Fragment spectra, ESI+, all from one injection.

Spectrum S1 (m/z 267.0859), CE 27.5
mass = 105.0337, rel_int = 100, ion = C7H5O+
mass = 85.0288, rel_int = 13, ion = C4H5O2+
mass = 79.0547, rel_int = 11, ion = C6H7+
mass = 95.0494, rel_int = 11
mass = 123.0440, rel_int = 10
mass = 69.0341, rel_int = 9, ion = C4H5O+
mass = 81.0340, rel_int = 8, ion = C5H5O+
mass = 53.0394, rel_int = 6
mass = 109.0287, rel_int = 3
mass = 97.0287, rel_int = 2, ion = C5H5O2+
mass = 127.0384, rel_int = 2, ion = C6H7O3+
mass = 57.0342, rel_int = 2, ion = C3H5O+
mass = 77.0391, rel_int = 2, ion = C6H5+
mass = 249.0753, rel_int = 2, ion = C13H13O5+
Result: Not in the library, but it fragments like 4,6-O-Benzylidene-D-glucopyranose (OC1OC2COC(c3ccccc3)OC2C(O)C1O) offset by -2.0157 = -H2. Ion C13H15O6+, neutral C13H14O6. The formula is firmer than the structure.

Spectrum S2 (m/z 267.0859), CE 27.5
mass = 105.0337, rel_int = 100, ion = C7H5O+
mass = 85.0289, rel_int = 13, ion = C4H5O2+
mass = 79.0547, rel_int = 12, ion = C6H7+
mass = 95.0495, rel_int = 11
mass = 69.0341, rel_int = 10, ion = C4H5O+
mass = 81.0340, rel_int = 9, ion = C5H5O+
mass = 123.0440, rel_int = 9
mass = 53.0393, rel_int = 6
mass = 97.0287, rel_int = 3, ion = C5H5O2+
mass = 109.0285, rel_int = 3
mass = 127.0391, rel_int = 2, ion = C6H7O3+
mass = 249.0760, rel_int = 2, ion = C13H13O5+
mass = 267.0865, rel_int = 2, ion = C13H15O6+ precursor
mass = 57.0343, rel_int = 1, ion = C3H5O+
Result: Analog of 4,6-O-Benzylidene-D-glucopyranose (OC1OC2COC(c3ccccc3)OC2C(O)C1O); mass difference -2.0157, -H2. Ion C13H15O6+, neutral C13H14O6. The link is tentative.

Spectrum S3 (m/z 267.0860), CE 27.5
mass = 105.0337, rel_int = 100, ion = C7H5O+
mass = 81.0340, rel_int = 19, ion = C5H5O+
mass = 95.0495, rel_int = 10
mass = 69.0342, rel_int = 10, ion = C4H5O+
mass = 85.0289, rel_int = 10, ion = C4H5O2+
mass = 79.0547, rel_int = 8, ion = C6H7+
mass = 53.0394, rel_int = 7
mass = 123.0441, rel_int = 6
mass = 249.0749, rel_int = 5
mass = 109.0285, rel_int = 5
mass = 97.0286, rel_int = 3, ion = C5H5O2+
mass = 57.0344, rel_int = 2, ion = C3H5O+
mass = 127.0391, rel_int = 2, ion = C6H7O3+
mass = 99.0443, rel_int = 1, ion = C5H7O2+
Result: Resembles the [M+H]+ spectrum of 4,6-O-Benzylidene-D-glucopyranose (OC1OC2COC(c3ccccc3)OC2C(O)C1O, m/z 269.1020); the precursor differs by -H2. Formula C13H14O6, [M+H]+. Treat the relationship as a lead only.

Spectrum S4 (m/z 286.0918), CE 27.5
mass = 124.0393, rel_int = 100, ion = C6H6NO2+
mass = 286.0916, rel_int = 12, ion = C12H16NO7+ precursor
mass = 106.0289, rel_int = 4
mass = 80.0500, rel_int = 3
mass = 85.0289, rel_int = 2
mass = 96.0448, rel_int = 2
mass = 69.0705, rel_int = 1
mass = 112.0505, rel_int = 1
Result: Ion C12H16NO7+, likely [M+H]+ of C12H15NO7; structure open. Class: Pyridines and derivatives.
Candidates for C12H15NO7 [M+H]+, with the chance of each: O=CC(O)C(O)C(O)C(O)COC(=O)c1ccncc1, p=0.26 | Buchananine, O=C(OCC1OC(O)C(O)C(O)C1O)c1cccnc1, p=0.06 | other, p=0.68

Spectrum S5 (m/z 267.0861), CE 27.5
mass = 105.0338, rel_int = 100, ion = C7H5O+
mass = 81.0340, rel_int = 13, ion = C5H5O+
mass = 95.0495, rel_int = 11
mass = 85.0289, rel_int = 11, ion = C4H5O2+
mass = 79.0548, rel_int = 10, ion = C6H7+
mass = 69.0341, rel_int = 9, ion = C4H5O+
mass = 123.0440, rel_int = 8
mass = 53.0394, rel_int = 5
mass = 109.0286, rel_int = 4
mass = 249.0755, rel_int = 3, ion = C13H13O5+
mass = 97.0286, rel_int = 3, ion = C5H5O2+
mass = 127.0389, rel_int = 2, ion = C6H7O3+
mass = 57.0342, rel_int = 2, ion = C3H5O+
mass = 267.0861, rel_int = 1, ion = C13H15O6+ precursor
Result: Level 3: related to the [M+H]+ ion of 4,6-O-Benzylidene-D-glucopyranose, OC1OC2COC(c3ccccc3)OC2C(O)C1O, with -H2 (-2.0157 Da). Formula C13H14O6, [M+H]+. The link is tentative.

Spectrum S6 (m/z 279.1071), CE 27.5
mass = 85.0288, rel_int = 100, ion = C4H5O2+
mass = 69.0341, rel_int = 37, ion = C4H5O+
mass = 97.0286, rel_int = 36, ion = C5H5O2+
mass = 99.0443, rel_int = 24, ion = C5H7O2+
mass = 57.0342, rel_int = 22, ion = C3H5O+
mass = 117.0546, rel_int = 22, ion = C5H9O3+
mass = 61.0291, rel_int = 19, ion = C2H5O2+
mass = 81.0340, rel_int = 18, ion = C5H5O+
mass = 83.0496, rel_int = 18, ion = C5H7O+
mass = 73.0290, rel_int = 16, ion = C3H5O2+
mass = 127.0388, rel_int = 16, ion = C6H7O3+
mass = 145.0493, rel_int = 14, ion = C6H9O4+
mass = 149.0229, rel_int = 12, ion = C8H5O3+
mass = 133.0493, rel_int = 11, ion = C5H9O4+
Result: Ion C11H19O8+, likely [M+H]+ of C11H18O8; structure open.

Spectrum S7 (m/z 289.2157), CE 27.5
mass = 85.0653, rel_int = 100, ion = C5H9O+
mass = 59.0498, rel_int = 70, ion = C3H7O+
mass = 289.2163, rel_int = 62, ion = C19H29O2+ precursor
mass = 55.0550, rel_int = 56, ion = C4H7+
mass = 91.0544, rel_int = 53, ion = C7H7+
mass = 157.1010, rel_int = 48, ion = C12H13+
mass = 173.1329, rel_int = 46, ion = C13H17+
mass = 131.0855, rel_int = 30, ion = C10H11+
mass = 197.1322, rel_int = 27
mass = 92.0878, rel_int = 27
mass = 183.1167, rel_int = 27
mass = 95.0857, rel_int = 26, ion = C7H11+
mass = 57.0706, rel_int = 22, ion = C4H9+
mass = 158.1084, rel_int = 21, ion = C12H14+•
Result: The ion is C19H29O2+.

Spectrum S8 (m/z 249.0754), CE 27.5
mass = 105.0337, rel_int = 100, ion = C7H5O+
mass = 81.0340, rel_int = 20, ion = C5H5O+
mass = 97.0287, rel_int = 16, ion = C5H5O2+
mass = 53.0394, rel_int = 13, ion = C4H5+
mass = 95.0495, rel_int = 13, ion = C6H7O+
mass = 109.0286, rel_int = 8, ion = C6H5O2+
mass = 79.0548, rel_int = 7, ion = C6H7+
mass = 123.0441, rel_int = 5, ion = C7H7O2+
mass = 249.0753, rel_int = 5, ion = C13H13O5+ precursor
mass = 69.0342, rel_int = 4
mass = 99.0441, rel_int = 2
mass = 127.0391, rel_int = 2
mass = 92.0889, rel_int = 2
mass = 77.0390, rel_int = 1
Result: The ion is C13H13O5+.
Candidates, with the chance of each: vacciniin, O=C(OCC1OC(O)C(O)C(O)C1O)c1ccccc1 as [M+H-2H2O]+, p=0.09 | O=C(OC1COC2C(O)C(O)OC12)c1ccccc1 as [M+H-H2O]+, p=0.08 | O=C(OC1C(O)C2COC(O2)C1O)c1ccccc1 as [M+H-H2O]+, p=0.07 | O=C(OC1COC2C(=O)COC12)c1ccccc1 as [M+H]+, p=0.05 | other, p=0.71

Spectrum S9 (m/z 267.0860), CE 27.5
mass = 105.0337, rel_int = 100, ion = C7H5O+
mass = 81.0340, rel_int = 17, ion = C5H5O+
mass = 85.0288, rel_int = 10, ion = C4H5O2+
mass = 95.0495, rel_int = 9
mass = 69.0342, rel_int = 9, ion = C4H5O+
mass = 79.0548, rel_int = 8, ion = C6H7+
mass = 123.0443, rel_int = 6
mass = 53.0394, rel_int = 5
mass = 109.0286, rel_int = 4
mass = 249.0749, rel_int = 4
mass = 97.0288, rel_int = 4, ion = C5H5O2+
mass = 127.0389, rel_int = 2, ion = C6H7O3+
mass = 57.0342, rel_int = 2, ion = C3H5O+
Result: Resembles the [M+H]+ spectrum of 4,6-O-Benzylidene-D-glucopyranose (OC1OC2COC(c3ccccc3)OC2C(O)C1O, m/z 269.1020); the precursor differs by -H2. Formula C13H14O6, [M+H]+. The link is tentative.

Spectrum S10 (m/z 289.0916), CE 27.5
mass = 127.0389, rel_int = 100, ion = C6H7O3+
mass = 85.0289, rel_int = 5, ion = C4H5O2+
mass = 69.0342, rel_int = 2
mass = 61.0291, rel_int = 2
mass = 97.0288, rel_int = 2
mass = 81.0339, rel_int = 1
mass = 109.0290, rel_int = 1
Result: The ion is C12H17O8+.

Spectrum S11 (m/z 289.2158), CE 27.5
mass = 105.0701, rel_int = 100, ion = C8H9+
mass = 119.0856, rel_int = 82, ion = C9H11+
mass = 289.2155, rel_int = 79, ion = C19H29O2+ precursor
mass = 91.0547, rel_int = 79, ion = C7H7+
mass = 133.1010, rel_int = 43, ion = C10H13+
mass = 147.1167, rel_int = 34, ion = C11H15+
mass = 131.0856, rel_int = 34, ion = C10H11+
mass = 81.0705, rel_int = 33, ion = C6H9+
mass = 145.1012, rel_int = 29, ion = C11H13+
mass = 55.0550, rel_int = 28, ion = C4H7+
mass = 67.0549, rel_int = 27, ion = C5H7+
mass = 79.0548, rel_int = 27, ion = C6H7+
mass = 95.0857, rel_int = 26, ion = C7H11+
mass = 93.0703, rel_int = 24, ion = C7H9+
Result: The ion is C19H29O2+.

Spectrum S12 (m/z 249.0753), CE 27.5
mass = 105.0337, rel_int = 100, ion = C7H5O+
mass = 81.0340, rel_int = 27, ion = C5H5O+
mass = 53.0394, rel_int = 14, ion = C4H5+
mass = 97.0286, rel_int = 14, ion = C5H5O2+
mass = 95.0495, rel_int = 14, ion = C6H7O+
mass = 109.0286, rel_int = 9, ion = C6H5O2+
mass = 79.0547, rel_int = 7, ion = C6H7+
mass = 123.0440, rel_int = 6, ion = C7H7O2+
mass = 249.0754, rel_int = 6, ion = C13H13O5+ precursor
mass = 69.0342, rel_int = 5, ion = C4H5O+
mass = 116.0495, rel_int = 4
mass = 99.0444, rel_int = 3
mass = 127.0392, rel_int = 2
mass = 211.0274, rel_int = 2
Result: The ion is C13H13O5+.
Candidates, with the chance of each: vacciniin, O=C(OCC1OC(O)C(O)C(O)C1O)c1ccccc1 as [M+H-2H2O]+, p=0.09 | O=C(OC1COC2C(O)C(O)OC12)c1ccccc1 as [M+H-H2O]+, p=0.08 | O=C(OC1C(O)C2COC(O2)C1O)c1ccccc1 as [M+H-H2O]+, p=0.07 | O=C(OC1COC2C(=O)COC12)c1ccccc1 as [M+H]+, p=0.05 | other, p=0.71

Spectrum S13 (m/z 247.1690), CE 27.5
mass = 133.1009, rel_int = 100, ion = C10H13+
mass = 201.1636, rel_int = 79, ion = C15H21+
mass = 145.1012, rel_int = 79, ion = C11H13+
mass = 105.0702, rel_int = 76, ion = C8H9+
mass = 119.0857, rel_int = 70, ion = C9H11+
mass = 177.0907, rel_int = 69, ion = C11H13O2+
mass = 131.0855, rel_int = 61, ion = C10H11+
mass = 159.1162, rel_int = 56, ion = C12H15+
mass = 93.0703, rel_int = 52, ion = C7H9+
mass = 92.0899, rel_int = 41
mass = 95.0858, rel_int = 40, ion = C7H11+
mass = 107.0856, rel_int = 39, ion = C8H11+
mass = 91.0545, rel_int = 36, ion = C7H7+
mass = 173.1323, rel_int = 31, ion = C13H17+
Result: Ion C16H23O2+, likely [M+H]+ of C16H22O2; structure open.

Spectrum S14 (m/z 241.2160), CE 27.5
mass = 85.0653, rel_int = 100, ion = C5H9O+
mass = 95.0859, rel_int = 59, ion = C7H11+
mass = 81.0704, rel_int = 45, ion = C6H9+
mass = 109.1014, rel_int = 40, ion = C8H13+
mass = 123.1169, rel_int = 36, ion = C9H15+
mass = 69.0705, rel_int = 24, ion = C5H9+
mass = 67.0549, rel_int = 23, ion = C5H7+
mass = 55.0551, rel_int = 18, ion = C4H7+
mass = 93.0703, rel_int = 14, ion = C7H9+
mass = 107.0859, rel_int = 14, ion = C8H11+
mass = 99.0807, rel_int = 12, ion = C6H11O+
mass = 83.0860, rel_int = 12, ion = C6H11+
mass = 121.1012, rel_int = 11, ion = C9H13+
mass = 241.2155, rel_int = 10, ion = C15H29O2+ precursor
Result: The ion is C15H29O2+.

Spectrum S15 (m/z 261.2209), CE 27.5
mass = 93.0702, rel_int = 100, ion = C7H9+
mass = 261.2209, rel_int = 97, ion = C18H29O+ precursor
mass = 79.0547, rel_int = 77, ion = C6H7+
mass = 81.0704, rel_int = 65, ion = C6H9+
mass = 107.0858, rel_int = 64, ion = C8H11+
mass = 67.0549, rel_int = 55, ion = C5H7+
mass = 121.1011, rel_int = 51, ion = C9H13+
mass = 95.0858, rel_int = 48, ion = C7H11+
mass = 91.0546, rel_int = 34, ion = C7H7+
mass = 243.2107, rel_int = 33, ion = C18H27+
mass = 135.1165, rel_int = 30, ion = C10H15+
mass = 105.0702, rel_int = 28, ion = C8H9+
mass = 145.1012, rel_int = 25, ion = C11H13+
mass = 149.1322, rel_int = 25, ion = C11H17+
Result: The ion is C18H29O+.

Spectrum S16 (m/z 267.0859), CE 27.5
mass = 105.0337, rel_int = 100, ion = C7H5O+
mass = 81.0340, rel_int = 12, ion = C5H5O+
mass = 85.0289, rel_int = 12, ion = C4H5O2+
mass = 79.0548, rel_int = 11, ion = C6H7+
mass = 95.0495, rel_int = 10
mass = 69.0341, rel_int = 10, ion = C4H5O+
mass = 123.0440, rel_int = 8
mass = 53.0394, rel_int = 6
mass = 149.0232, rel_int = 4
mass = 249.0748, rel_int = 4
mass = 109.0283, rel_int = 4
mass = 127.0391, rel_int = 2, ion = C6H7O3+
mass = 97.0286, rel_int = 2, ion = C5H5O2+
mass = 57.0342, rel_int = 1, ion = C3H5O+
Result: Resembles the [M+H]+ spectrum of 4,6-O-Benzylidene-D-glucopyranose (OC1OC2COC(c3ccccc3)OC2C(O)C1O, m/z 269.1020); the precursor differs by -H2. So [M+H]+ of C13H14O6. Treat the relationship as a lead only.

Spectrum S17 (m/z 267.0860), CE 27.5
mass = 105.0337, rel_int = 100, ion = C7H5O+
mass = 81.0340, rel_int = 16, ion = C5H5O+
mass = 95.0494, rel_int = 12
mass = 85.0289, rel_int = 10, ion = C4H5O2+
mass = 69.0341, rel_int = 10, ion = C4H5O+
mass = 79.0548, rel_int = 8, ion = C6H7+
mass = 123.0440, rel_int = 6
mass = 53.0394, rel_int = 6
mass = 249.0751, rel_int = 5
mass = 109.0285, rel_int = 4
mass = 127.0390, rel_int = 3, ion = C6H7O3+
mass = 97.0288, rel_int = 3, ion = C5H5O2+
mass = 57.0343, rel_int = 2, ion = C3H5O+
mass = 57.0706, rel_int = 2
Result: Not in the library, but it fragments like 4,6-O-Benzylidene-D-glucopyranose (OC1OC2COC(c3ccccc3)OC2C(O)C1O) offset by -2.0157 = -H2. Formula C13H14O6, [M+H]+. The link is tentative.

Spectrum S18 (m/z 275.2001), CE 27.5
mass = 105.0701, rel_int = 100, ion = C8H9+
mass = 275.2000, rel_int = 95, ion = C18H27O2+ precursor
mass = 91.0545, rel_int = 71, ion = C7H7+
mass = 119.0855, rel_int = 55, ion = C9H11+
mass = 133.1009, rel_int = 47, ion = C10H13+
mass = 81.0703, rel_int = 32, ion = C6H9+
mass = 147.1166, rel_int = 29, ion = C11H15+
mass = 67.0549, rel_int = 29, ion = C5H7+
mass = 93.0702, rel_int = 26, ion = C7H9+
mass = 79.0547, rel_int = 25, ion = C6H7+
mass = 55.0550, rel_int = 25, ion = C4H7+
mass = 131.0853, rel_int = 24, ion = C10H11+
mass = 117.0702, rel_int = 21, ion = C9H9+
mass = 107.0855, rel_int = 20, ion = C8H11+
Result: The ion is C18H27O2+. Class: Fatty Acyls.

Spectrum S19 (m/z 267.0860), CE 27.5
mass = 105.0337, rel_int = 100, ion = C7H5O+
mass = 81.0340, rel_int = 16, ion = C5H5O+
mass = 85.0288, rel_int = 12, ion = C4H5O2+
mass = 69.0341, rel_int = 10, ion = C4H5O+
mass = 95.0494, rel_int = 10
mass = 79.0547, rel_int = 9, ion = C6H7+
mass = 123.0441, rel_int = 9
mass = 53.0394, rel_int = 7
mass = 109.0284, rel_int = 5
mass = 249.0753, rel_int = 5, ion = C13H13O5+
mass = 127.0391, rel_int = 3, ion = C6H7O3+
mass = 97.0286, rel_int = 3, ion = C5H5O2+
mass = 57.0341, rel_int = 2, ion = C3H5O+
mass = 77.0390, rel_int = 2, ion = C6H5+
Result: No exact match. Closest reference: 4,6-O-Benzylidene-D-glucopyranose, OC1OC2COC(c3ccccc3)OC2C(O)C1O ([M+H]+ 269.1020), shifted by -2.0157 (-H2). So [M+H]+ of C13H14O6. Treat the relationship as a lead only.

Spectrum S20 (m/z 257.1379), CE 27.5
mass = 137.0594, rel_int = 100, ion = C8H9O2+
mass = 105.0700, rel_int = 44, ion = C8H9+
mass = 133.0647, rel_int = 41, ion = C9H9O+
mass = 105.0337, rel_int = 22, ion = C7H5O+
mass = 165.0903, rel_int = 16, ion = C10H13O2+
mass = 57.0342, rel_int = 8, ion = C3H5O+
mass = 79.0546, rel_int = 6, ion = C6H7+
mass = 95.0494, rel_int = 6, ion = C6H7O+
mass = 95.0129, rel_int = 5, ion = C5H3O2+
mass = 122.0363, rel_int = 5
mass = 183.1012, rel_int = 4, ion = C10H15O3+
mass = 107.0492, rel_int = 4
mass = 119.0188, rel_int = 4
mass = 53.0394, rel_int = 3
Result: Ion C13H21O5+, likely [M+H]+ of C13H20O5; structure open.
Candidates for C13H20O5 [M+H]+, with the chance of each: 2-[4-(3-Hydroxypropyl)-2-methoxyphenoxy]-1,3-propanediol, COc1cc(CCCO)ccc1OC(CO)CO, p=0.50 | other, p=0.50

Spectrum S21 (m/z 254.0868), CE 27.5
mass = 219.0497, rel_int = 100, ion = C8H11O7+
mass = 159.0285, rel_int = 66, ion = C6H7O5+
mass = 103.0390, rel_int = 29, ion = C4H7O3+
mass = 75.0446, rel_int = 23, ion = C3H7O2+
mass = 71.0133, rel_int = 12, ion = C3H3O2+
mass = 61.0292, rel_int = 11, ion = C2H5O2+
mass = 55.0186, rel_int = 11, ion = C3H3O+
mass = 115.0394, rel_int = 10, ion = C5H7O3+
mass = 87.0446, rel_int = 9, ion = C4H7O2+
mass = 92.0914, rel_int = 9
mass = 83.0133, rel_int = 5, ion = C4H3O2+
mass = 131.0338, rel_int = 4
mass = 89.0238, rel_int = 3
mass = 199.0647, rel_int = 3
Result: Ion C8H16NO8+, likely [M+NH4]+ of C8H12O8; structure open.
Candidates for C8H12O8 [M+NH4]+, with the chance of each: COC(=O)C(O)C(O)(C(=O)OC)C(=O)OC (in silico), p=0.13 | COC(=O)C(O)C(O)(CC(=O)O)C(=O)OC, p=0.09 | other, p=0.78

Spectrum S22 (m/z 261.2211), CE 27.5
mass = 261.2205, rel_int = 100, ion = C18H29O+ precursor
mass = 93.0703, rel_int = 88, ion = C7H9+
mass = 107.0857, rel_int = 69, ion = C8H11+
mass = 79.0548, rel_int = 62, ion = C6H7+
mass = 81.0705, rel_int = 58, ion = C6H9+
mass = 67.0549, rel_int = 50, ion = C5H7+
mass = 243.2109, rel_int = 40, ion = C18H27+
mass = 95.0858, rel_int = 39, ion = C7H11+
mass = 91.0545, rel_int = 38, ion = C7H7+
mass = 121.1013, rel_int = 36, ion = C9H13+
mass = 163.1478, rel_int = 30, ion = C12H19+
mass = 131.0854, rel_int = 19, ion = C10H11+
mass = 55.0550, rel_int = 18, ion = C4H7+
mass = 119.0857, rel_int = 18, ion = C9H11+
Result: The ion is C18H29O+.

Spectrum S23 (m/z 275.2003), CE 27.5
mass = 105.0701, rel_int = 100, ion = C8H9+
mass = 91.0546, rel_int = 84, ion = C7H7+
mass = 275.2000, rel_int = 78, ion = C18H27O2+ precursor
mass = 119.0856, rel_int = 72, ion = C9H11+
mass = 81.0704, rel_int = 53, ion = C6H9+
mass = 133.1011, rel_int = 50, ion = C10H13+
mass = 79.0547, rel_int = 45, ion = C6H7+
mass = 93.0702, rel_int = 45, ion = C7H9+
mass = 67.0549, rel_int = 40, ion = C5H7+
mass = 131.0852, rel_int = 37, ion = C10H11+
mass = 107.0856, rel_int = 30, ion = C8H11+
mass = 159.1165, rel_int = 30, ion = C12H15+
mass = 145.1008, rel_int = 28, ion = C11H13+
mass = 173.1320, rel_int = 28, ion = C13H17+
Result: Formula only (level 4): ion C18H27O2+; adduct uncertain.

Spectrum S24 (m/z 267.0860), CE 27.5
mass = 105.0337, rel_int = 100, ion = C7H5O+
mass = 81.0340, rel_int = 21, ion = C5H5O+
mass = 95.0495, rel_int = 12
mass = 69.0342, rel_int = 9, ion = C4H5O+
mass = 53.0394, rel_int = 9
mass = 85.0290, rel_int = 9, ion = C4H5O2+
mass = 79.0547, rel_int = 8, ion = C6H7+
mass = 249.0750, rel_int = 7
mass = 123.0441, rel_int = 6
mass = 109.0285, rel_int = 5
mass = 97.0286, rel_int = 3, ion = C5H5O2+
mass = 127.0387, rel_int = 2, ion = C6H7O3+
mass = 92.0877, rel_int = 2
mass = 99.0443, rel_int = 2, ion = C5H7O2+
Result: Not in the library, but it fragments like 4,6-O-Benzylidene-D-glucopyranose (OC1OC2COC(c3ccccc3)OC2C(O)C1O) offset by -2.0157 = -H2. Formula C13H14O6, [M+H]+. The scaffold is a hypothesis.

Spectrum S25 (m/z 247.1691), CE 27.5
mass = 133.1011, rel_int = 100, ion = C10H13+
mass = 201.1637, rel_int = 87, ion = C15H21+
mass = 131.0854, rel_int = 74, ion = C10H11+
mass = 119.0855, rel_int = 68, ion = C9H11+
mass = 145.1011, rel_int = 66, ion = C11H13+
mass = 105.0701, rel_int = 65, ion = C8H9+
mass = 177.0909, rel_int = 54, ion = C11H13O2+
mass = 107.0857, rel_int = 52, ion = C8H11+
mass = 159.1166, rel_int = 50, ion = C12H15+
mass = 93.0703, rel_int = 36, ion = C7H9+
mass = 91.0547, rel_int = 34, ion = C7H7+
mass = 95.0859, rel_int = 29, ion = C7H11+
mass = 247.1687, rel_int = 23, ion = C16H23O2+ precursor
mass = 173.1322, rel_int = 22, ion = C13H17+
Result: Ion C16H23O2+, likely [M+H]+ of C16H22O2; structure open.

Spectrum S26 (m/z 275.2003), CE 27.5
mass = 275.2001, rel_int = 100, ion = C18H27O2+ precursor
mass = 105.0701, rel_int = 92, ion = C8H9+
mass = 119.0855, rel_int = 63, ion = C9H11+
mass = 91.0545, rel_int = 60, ion = C7H7+
mass = 133.1012, rel_int = 37, ion = C10H13+
mass = 67.0550, rel_int = 35, ion = C5H7+
mass = 81.0703, rel_int = 32, ion = C6H9+
mass = 147.1164, rel_int = 32, ion = C11H15+
mass = 79.0548, rel_int = 31, ion = C6H7+
mass = 55.0551, rel_int = 31, ion = C4H7+
mass = 93.0702, rel_int = 28, ion = C7H9+
mass = 105.0339, rel_int = 24, ion = C7H5O+
mass = 117.0698, rel_int = 24, ion = C9H9+
mass = 131.0855, rel_int = 23, ion = C10H11+
Result: The ion is C18H27O2+. Class: Fatty Acyls.

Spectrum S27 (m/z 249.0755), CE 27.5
mass = 105.0337, rel_int = 100, ion = C7H5O+
mass = 81.0339, rel_int = 35, ion = C5H5O+
mass = 53.0394, rel_int = 14, ion = C4H5+
mass = 95.0494, rel_int = 13, ion = C6H7O+
mass = 97.0286, rel_int = 12, ion = C5H5O2+
mass = 109.0285, rel_int = 9, ion = C6H5O2+
mass = 249.0751, rel_int = 9, ion = C13H13O5+ precursor
mass = 79.0547, rel_int = 7, ion = C6H7+
mass = 69.0341, rel_int = 7, ion = C4H5O+
mass = 123.0441, rel_int = 5, ion = C7H7O2+
mass = 127.0390, rel_int = 3
mass = 105.0701, rel_int = 3
mass = 98.9756, rel_int = 2
mass = 99.0444, rel_int = 2
Result: The ion is C13H13O5+.
Candidates, with the chance of each: vacciniin, O=C(OCC1OC(O)C(O)C(O)C1O)c1ccccc1 as [M+H-2H2O]+, p=0.09 | O=C(OC1COC2C(O)C(O)OC12)c1ccccc1 as [M+H-H2O]+, p=0.08 | O=C(OC1C(O)C2COC(O2)C1O)c1ccccc1 as [M+H-H2O]+, p=0.07 | O=C(OC1COC2C(=O)COC12)c1ccccc1 as [M+H]+, p=0.05 | other, p=0.71

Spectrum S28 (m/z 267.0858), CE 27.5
mass = 105.0337, rel_int = 100, ion = C7H5O+
mass = 79.0547, rel_int = 13, ion = C6H7+
mass = 85.0288, rel_int = 12, ion = C4H5O2+
mass = 95.0494, rel_int = 10
mass = 123.0442, rel_int = 10
mass = 69.0341, rel_int = 9, ion = C4H5O+
mass = 81.0339, rel_int = 8, ion = C5H5O+
mass = 53.0394, rel_int = 6
mass = 97.0287, rel_int = 2, ion = C5H5O2+
mass = 109.0285, rel_int = 2
mass = 127.0390, rel_int = 2, ion = C6H7O3+
mass = 267.0868, rel_int = 2, ion = C13H15O6+ precursor
mass = 57.0341, rel_int = 2, ion = C3H5O+
mass = 77.0393, rel_int = 2, ion = C6H5+
Result: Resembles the [M+H]+ spectrum of 4,6-O-Benzylidene-D-glucopyranose (OC1OC2COC(c3ccccc3)OC2C(O)C1O, m/z 269.1020); the precursor differs by -H2. Likely C13H14O6, observed as [M+H]+. Treat the relationship as a lead only.

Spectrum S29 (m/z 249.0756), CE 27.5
mass = 105.0337, rel_int = 100, ion = C7H5O+
mass = 81.0340, rel_int = 30, ion = C5H5O+
mass = 95.0494, rel_int = 12, ion = C6H7O+
mass = 97.0287, rel_int = 11, ion = C5H5O2+
mass = 53.0394, rel_int = 11, ion = C4H5+
mass = 109.0287, rel_int = 9, ion = C6H5O2+
mass = 159.0802, rel_int = 9, ion = C11H11O+
mass = 129.0697, rel_int = 7, ion = C10H9+
mass = 249.0753, rel_int = 7, ion = C13H13O5+ precursor
mass = 69.0342, rel_int = 6, ion = C4H5O+
mass = 131.0854, rel_int = 5, ion = C10H11+
mass = 79.0547, rel_int = 5, ion = C6H7+
mass = 187.0752, rel_int = 5, ion = C12H11O2+
mass = 157.0648, rel_int = 4, ion = C11H9O+
Result: The ion is C13H13O5+.
Candidates, with the chance of each: vacciniin, O=C(OCC1OC(O)C(O)C(O)C1O)c1ccccc1 as [M+H-2H2O]+, p=0.09 | O=C(OC1COC2C(O)C(O)OC12)c1ccccc1 as [M+H-H2O]+, p=0.08 | O=C(OC1C(O)C2COC(O2)C1O)c1ccccc1 as [M+H-H2O]+, p=0.07 | O=C(OC1COC2C(=O)COC12)c1ccccc1 as [M+H]+, p=0.05 | other, p=0.71

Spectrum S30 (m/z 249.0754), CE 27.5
mass = 105.0337, rel_int = 100, ion = C7H5O+
mass = 81.0340, rel_int = 30, ion = C5H5O+
mass = 53.0394, rel_int = 14, ion = C4H5+
mass = 97.0286, rel_int = 14, ion = C5H5O2+
mass = 95.0494, rel_int = 12, ion = C6H7O+
mass = 109.0286, rel_int = 9, ion = C6H5O2+
mass = 79.0547, rel_int = 7, ion = C6H7+
mass = 249.0753, rel_int = 6, ion = C13H13O5+ precursor
mass = 69.0342, rel_int = 5, ion = C4H5O+
mass = 123.0442, rel_int = 5, ion = C7H7O2+
mass = 99.0443, rel_int = 3
mass = 127.0390, rel_int = 2
mass = 71.0498, rel_int = 1
Result: The ion is C13H13O5+.
Candidates, with the chance of each: vacciniin, O=C(OCC1OC(O)C(O)C(O)C1O)c1ccccc1 as [M+H-2H2O]+, p=0.09 | O=C(OC1COC2C(O)C(O)OC12)c1ccccc1 as [M+H-H2O]+, p=0.08 | O=C(OC1C(O)C2COC(O2)C1O)c1ccccc1 as [M+H-H2O]+, p=0.07 | O=C(OC1COC2C(=O)COC12)c1ccccc1 as [M+H]+, p=0.05 | other, p=0.71

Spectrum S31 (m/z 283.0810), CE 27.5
mass = 105.0337, rel_int = 100, ion = C7H5O+
mass = 95.0495, rel_int = 12, ion = C6H7O+
mass = 69.0342, rel_int = 6, ion = C4H5O+
mass = 53.0394, rel_int = 5, ion = C4H5+
mass = 97.0287, rel_int = 5, ion = C5H5O2+
mass = 79.0547, rel_int = 5, ion = C6H7+
mass = 85.0289, rel_int = 4, ion = C4H5O2+
mass = 121.0285, rel_int = 4
mass = 147.0439, rel_int = 3
mass = 123.0439, rel_int = 2
mass = 57.0343, rel_int = 2
mass = 119.0496, rel_int = 2
mass = 81.0339, rel_int = 2
mass = 91.0546, rel_int = 1
Result: The ion is C13H15O7+.
Candidates, with the chance of each: O=C(OC1C(=O)C(O)C(O)OC1CO)c1ccccc1 as [M+H]+, p=0.21 | O=C(OCC(O)C1OC(=O)C(O)C1O)c1ccccc1 as [M+H]+ (in silico), p=0.06 | O=C(OC1(O)OC(CO)C(O)C(O)C1O)c1ccccc1 as [M+H-H2O]+, p=0.05 | O=C(OCC1OC(=O)C(O)C(O)C1O)c1ccccc1 as [M+H]+ (in silico), p=0.04 | other, p=0.64

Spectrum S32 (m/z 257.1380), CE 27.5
mass = 137.0596, rel_int = 100, ion = C8H9O2+
mass = 133.0647, rel_int = 40, ion = C9H9O+
mass = 105.0701, rel_int = 38, ion = C8H9+
mass = 165.0909, rel_int = 14, ion = C10H13O2+
mass = 105.0337, rel_int = 13, ion = C7H5O+
mass = 57.0343, rel_int = 9, ion = C3H5O+
mass = 163.0753, rel_int = 5, ion = C10H11O2+
mass = 122.0363, rel_int = 4
mass = 79.0548, rel_int = 4
mass = 103.0546, rel_int = 4
mass = 95.0495, rel_int = 4
mass = 183.1014, rel_int = 4
mass = 107.0493, rel_int = 3
mass = 91.0547, rel_int = 3
Result: Ion C13H21O5+, likely [M+H]+ of C13H20O5; structure open.
Candidates for C13H20O5 [M+H]+, with the chance of each: 2-[4-(3-Hydroxypropyl)-2-methoxyphenoxy]-1,3-propanediol, COc1cc(CCCO)ccc1OC(CO)CO, p=0.50 | other, p=0.50

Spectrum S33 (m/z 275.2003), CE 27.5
mass = 105.0702, rel_int = 100, ion = C8H9+
mass = 275.2001, rel_int = 97, ion = C18H27O2+ precursor
mass = 91.0547, rel_int = 67, ion = C7H7+
mass = 119.0856, rel_int = 67, ion = C9H11+
mass = 133.1011, rel_int = 47, ion = C10H13+
mass = 81.0704, rel_int = 30, ion = C6H9+
mass = 79.0547, rel_int = 30, ion = C6H7+
mass = 147.1166, rel_int = 29, ion = C11H15+
mass = 131.0854, rel_int = 28, ion = C10H11+
mass = 55.0551, rel_int = 25, ion = C4H7+
mass = 67.0549, rel_int = 24, ion = C5H7+
mass = 93.0703, rel_int = 24, ion = C7H9+
mass = 145.1008, rel_int = 23, ion = C11H13+
mass = 69.0705, rel_int = 22, ion = C5H9+
Result: The ion is C18H27O2+. Class: Fatty Acyls.

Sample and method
Source given for the study: Prunus persica
Acquired on: Q Exactive
Project: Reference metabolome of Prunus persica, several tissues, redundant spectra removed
